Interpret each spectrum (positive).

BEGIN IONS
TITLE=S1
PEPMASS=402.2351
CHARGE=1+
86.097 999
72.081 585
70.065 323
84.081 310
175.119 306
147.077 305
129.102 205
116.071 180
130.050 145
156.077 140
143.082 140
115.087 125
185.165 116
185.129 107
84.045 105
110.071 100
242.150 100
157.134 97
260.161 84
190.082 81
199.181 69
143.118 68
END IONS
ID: Likely formula C17H31N5O6 ([M+H]+, ion C17H32N5O6+). Estimated probability 0.93. Eluted at 29 s.
Annotated peaks: 260.161 = C11H22N3O4+; 242.150 = C11H20N3O3+; 199.181 = C11H23N2O+; 190.082 = C6H12N3O4+; 185.165 = C10H21N2O+; 185.129 = C9H17N2O2+; 175.119 = C6H15N4O2+; 157.134 = C8H17N2O+; 156.077 = C6H10N3O2+; 147.077 = C5H11N2O3+; 143.118 = C7H15N2O+; 143.082 = C6H11N2O2+; 130.050 = C5H8NO3+; 129.102 = C6H13N2O+; 116.071 = C5H10NO2+; 115.087 = C5H11N2O+; 110.071 = C5H8N3+; 86.097 = C5H12N+; 84.081 = C5H10N+; 84.045 = C4H6NO+; 72.081 = C4H10N+; 70.065 = C4H8N+

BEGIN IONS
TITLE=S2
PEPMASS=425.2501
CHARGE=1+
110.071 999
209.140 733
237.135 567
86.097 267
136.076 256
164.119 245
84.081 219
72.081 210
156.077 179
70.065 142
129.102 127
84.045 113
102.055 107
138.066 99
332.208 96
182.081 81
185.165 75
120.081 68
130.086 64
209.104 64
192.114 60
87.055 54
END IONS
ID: Likely formula C19H32N6O5 ([M+H]+, ion C19H33N6O5+). Estimated probability 0.99. Eluted at 29 s.
Annotated peaks: 332.208 = C17H26N5O2+; 237.135 = C11H17N4O2+; 209.140 = C10H17N4O+; 209.104 = C9H13N4O2+; 192.114 = C10H14N3O+; 185.165 = C10H21N2O+; 182.081 = C9H12NO3+; 164.119 = C9H14N3+; 156.077 = C6H10N3O2+; 138.066 = C6H8N3O+; 136.076 = C8H10NO+; 130.086 = C6H12NO2+; 129.102 = C6H13N2O+; 120.081 = C8H10N+; 110.071 = C5H8N3+; 102.055 = C4H8NO2+; 87.055 = C3H7N2O+; 86.097 = C5H12N+; 84.081 = C5H10N+; 84.045 = C4H6NO+; 72.081 = C4H10N+; 70.065 = C4H8N+
Candidates for C19H32N6O5 [M+H]+, with the chance of each: CCC(C)C(NC(=O)C(NC(=O)C(N)Cc1cnc[nH]1)C(C)C)C(=O)NCC(=O)O (in silico) (0.08); CC(C)CC(NC(=O)C(NC(=O)C(N)Cc1cnc[nH]1)C(C)C)C(=O)NCC(=O)O (in silico) (0.07); other (0.85)

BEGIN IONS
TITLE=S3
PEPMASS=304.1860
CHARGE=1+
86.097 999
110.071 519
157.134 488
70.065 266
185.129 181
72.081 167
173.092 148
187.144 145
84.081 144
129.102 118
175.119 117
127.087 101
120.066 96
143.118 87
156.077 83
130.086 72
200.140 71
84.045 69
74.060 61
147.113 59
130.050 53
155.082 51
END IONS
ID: Likely formula C13H25N3O5 ([M+H]+, ion C13H26N3O5+). Estimated probability 0.98. Eluted at 28 s.
Annotated peaks: 200.140 = C9H18N3O2+; 187.144 = C9H19N2O2+; 185.129 = C9H17N2O2+; 173.092 = C7H13N2O3+; 157.134 = C8H17N2O+; 156.077 = C6H10N3O2+; 155.082 = C7H11N2O2+; 147.113 = C6H15N2O2+; 143.118 = C7H15N2O+; 130.086 = C6H12NO2+; 130.050 = C5H8NO3+; 129.102 = C6H13N2O+; 127.087 = C6H11N2O+; 120.066 = C4H10NO3+; 110.071 = C5H8N3+; 86.097 = C5H12N+; 84.081 = C5H10N+; 84.045 = C4H6NO+; 74.060 = C3H8NO+; 72.081 = C4H10N+; 70.065 = C4H8N+
Candidates for C13H25N3O5 [M+H]+, with the chance of each: Ile-Ala-Thr, CCC(C)C(N)C(=O)NC(C)C(=O)NC(C(=O)O)C(C)O (0.24); Leu-Ala-Thr, CC(C)CC(N)C(=O)NC(C)C(=O)NC(C(=O)O)C(C)O (0.06); other (0.70)

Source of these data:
Source: Mus musculus
Acquired on: Q Exactive
Study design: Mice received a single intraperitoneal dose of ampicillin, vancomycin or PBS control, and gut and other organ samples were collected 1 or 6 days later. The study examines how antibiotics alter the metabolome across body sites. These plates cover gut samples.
Extract: methanol-water (1:1)
Method: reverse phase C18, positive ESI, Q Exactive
Material: colon
Study: ABX 3D Mouse Plates 1-16
